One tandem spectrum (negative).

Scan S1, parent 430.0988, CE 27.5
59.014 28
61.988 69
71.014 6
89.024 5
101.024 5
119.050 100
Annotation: Precursor ion composition C17H20NO12-; no structure assigned.
Peak formulas, by exact mass: 119.050 = C8H7O-; 101.024 = C4H5O3-; 89.024 = C3H5O3-; 71.014 = C3H3O2-; 59.014 = C2H3O2-

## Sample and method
Source given for the study: Melia azedarach
Mass spectrometer: Q Exactive
Project: Reference metabolome of Melia azedarach, several tissues, redundant spectra removed
